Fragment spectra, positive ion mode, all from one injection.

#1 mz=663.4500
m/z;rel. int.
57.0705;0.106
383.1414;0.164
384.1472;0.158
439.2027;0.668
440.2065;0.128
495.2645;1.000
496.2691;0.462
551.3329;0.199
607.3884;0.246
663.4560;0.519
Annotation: Formula C42H63O4P, ion [M+H]+. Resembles Tris(2,4-di-tert-butylphenyl)phosphate (CC(C)(C)c1ccc(OP(=O)(Oc2ccc(C(C)(C)C)cc2C(C)(C)C)Oc2ccc(C(C)(C)C)cc2C(C)(C)C)c(C(C)(C)C)c1) but not peak for peak; possibly an isomer. RT 1577 s.
Peak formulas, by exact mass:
  m/z 663.4560 C42H64O4P+ precursor
  m/z 607.3884 C38H56O4P+ (loss of C4H8)
  m/z 495.2645 C30H40O4P+
  m/z 439.2027 C26H32O4P+
  m/z 384.1472 C22H25O4P+•
  m/z 383.1414 C22H24O4P+

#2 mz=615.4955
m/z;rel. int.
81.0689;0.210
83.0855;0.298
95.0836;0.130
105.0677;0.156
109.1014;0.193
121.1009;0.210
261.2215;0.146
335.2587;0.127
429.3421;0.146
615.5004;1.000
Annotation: Ion formula C39H67O5+; adduct and structure open. RT 1573 s.
Peak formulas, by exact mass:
  m/z 615.5004 C39H67O5+ precursor
  m/z 335.2587 C21H35O3+
  m/z 261.2215 C18H29O+
  m/z 121.1009 C9H13+
  m/z 109.1014 C8H13+
  m/z 83.0855 C6H11+
  m/z 81.0689 C6H9+

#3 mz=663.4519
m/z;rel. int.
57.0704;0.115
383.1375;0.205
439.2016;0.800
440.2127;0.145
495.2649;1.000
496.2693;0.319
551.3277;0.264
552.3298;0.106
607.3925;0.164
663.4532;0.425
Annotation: Formula C42H63O4P, ion [M+H]+. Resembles Tris(2,4-di-tert-butylphenyl)phosphate (CC(C)(C)c1ccc(OP(=O)(Oc2ccc(C(C)(C)C)cc2C(C)(C)C)Oc2ccc(C(C)(C)C)cc2C(C)(C)C)c(C(C)(C)C)c1) but not peak for peak; possibly an isomer. RT 1565 s.
Peak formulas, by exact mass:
  m/z 663.4532 C42H64O4P+ precursor
  m/z 607.3925 C38H56O4P+ (loss of C4H8)
  m/z 551.3277 C34H48O4P+
  m/z 495.2649 C30H40O4P+
  m/z 440.2127 C26H33O4P+•
  m/z 439.2016 C26H32O4P+
  m/z 383.1375 C22H24O4P+

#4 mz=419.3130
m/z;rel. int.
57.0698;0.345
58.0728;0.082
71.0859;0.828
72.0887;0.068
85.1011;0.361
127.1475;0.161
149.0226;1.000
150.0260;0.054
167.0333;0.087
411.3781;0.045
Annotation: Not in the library, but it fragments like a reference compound (CC(CC(=O)OCC=CCO)C1CCC2C3CCC4CC(O)CCC4(C)C3CCC12C) offset by -14.0157 = -CH2. Likely C26H42O4, observed as [M+H]+. The scaffold is a hypothesis. RT 1571 s.
Peak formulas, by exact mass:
  m/z 167.0333 C8H7O4+
  m/z 149.0226 C8H5O3+
  m/z 127.1475 C9H19+
  m/z 85.1011 C6H13+
  m/z 71.0859 C5H11+
  m/z 57.0698 C4H9+

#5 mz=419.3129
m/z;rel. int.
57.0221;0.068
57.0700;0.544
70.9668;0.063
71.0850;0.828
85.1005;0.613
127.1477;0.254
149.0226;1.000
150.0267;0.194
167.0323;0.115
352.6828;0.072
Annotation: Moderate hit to Bis(3,5,5-trimethylhexyl) phthalate, CC(CCOC(=O)c1ccccc1C(=O)OCCC(C)CC(C)(C)C)CC(C)(C)C; C26H42O4 as [M+H]+. The formula is firmer than the structure. RT 1570 s.
Peak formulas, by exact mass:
  m/z 167.0323 C8H7O4+
  m/z 149.0226 C8H5O3+
  m/z 127.1477 C9H19+
  m/z 85.1005 C6H13+
  m/z 71.0850 C5H11+
  m/z 57.0700 C4H9+

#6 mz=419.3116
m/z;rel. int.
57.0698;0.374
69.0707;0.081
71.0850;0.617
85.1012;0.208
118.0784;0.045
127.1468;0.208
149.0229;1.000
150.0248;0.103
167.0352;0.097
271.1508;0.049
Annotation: Level 4: C26H42O4 | [M+H]+. RT 1571 s.
Peak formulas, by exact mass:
  m/z 149.0229 C8H5O3+
  m/z 127.1468 C9H19+
  m/z 85.1012 C6H13+
  m/z 71.0850 C5H11+
  m/z 69.0707 C5H9+
  m/z 57.0698 C4H9+

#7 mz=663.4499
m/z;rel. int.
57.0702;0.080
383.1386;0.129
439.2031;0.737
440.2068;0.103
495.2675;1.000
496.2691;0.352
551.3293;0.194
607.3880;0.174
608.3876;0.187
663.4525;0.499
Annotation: [M+H]+ of C42H63O4P. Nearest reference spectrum Tris(2,4-di-tert-butylphenyl)phosphate, CC(C)(C)c1ccc(OP(=O)(Oc2ccc(C(C)(C)C)cc2C(C)(C)C)Oc2ccc(C(C)(C)C)cc2C(C)(C)C)c(C(C)(C)C)c1; the fit is partial, so an isomer is as likely. RT 1578 s.
Peak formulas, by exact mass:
  m/z 663.4525 C42H64O4P+ precursor
  m/z 607.3880 C38H56O4P+ (loss of C4H8)
  m/z 551.3293 C34H48O4P+
  m/z 495.2675 C30H40O4P+
  m/z 439.2031 C26H32O4P+
  m/z 383.1386 C22H24O4P+

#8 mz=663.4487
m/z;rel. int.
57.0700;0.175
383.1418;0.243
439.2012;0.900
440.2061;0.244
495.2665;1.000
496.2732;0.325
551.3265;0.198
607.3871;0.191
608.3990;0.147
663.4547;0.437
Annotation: [M+H]+ of C42H63O4P. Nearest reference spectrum Tris(2,4-di-tert-butylphenyl)phosphate, CC(C)(C)c1ccc(OP(=O)(Oc2ccc(C(C)(C)C)cc2C(C)(C)C)Oc2ccc(C(C)(C)C)cc2C(C)(C)C)c(C(C)(C)C)c1; the fit is partial, so an isomer is as likely. RT 1552 s.
Peak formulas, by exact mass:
  m/z 663.4547 C42H64O4P+ precursor
  m/z 608.3990 C38H57O4P+•
  m/z 607.3871 C38H56O4P+ (loss of C4H8)
  m/z 551.3265 C34H48O4P+
  m/z 496.2732 C30H41O4P+•
  m/z 495.2665 C30H40O4P+
  m/z 439.2012 C26H32O4P+
  m/z 383.1418 C22H24O4P+

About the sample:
Organism or sample type: Nepenthes x ventrata
Instrument: Bruker Daltonics maXis series
Study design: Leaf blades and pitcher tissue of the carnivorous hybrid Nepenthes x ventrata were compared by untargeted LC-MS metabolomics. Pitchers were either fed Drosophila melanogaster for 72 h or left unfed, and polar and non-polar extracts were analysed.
Material: leaf blade
Extract: polar (methanol buffer)
Method: diluted 1:10 injection, positive mode
Treatment: fed Drosophila melanogaster
Time: 72 h
Study: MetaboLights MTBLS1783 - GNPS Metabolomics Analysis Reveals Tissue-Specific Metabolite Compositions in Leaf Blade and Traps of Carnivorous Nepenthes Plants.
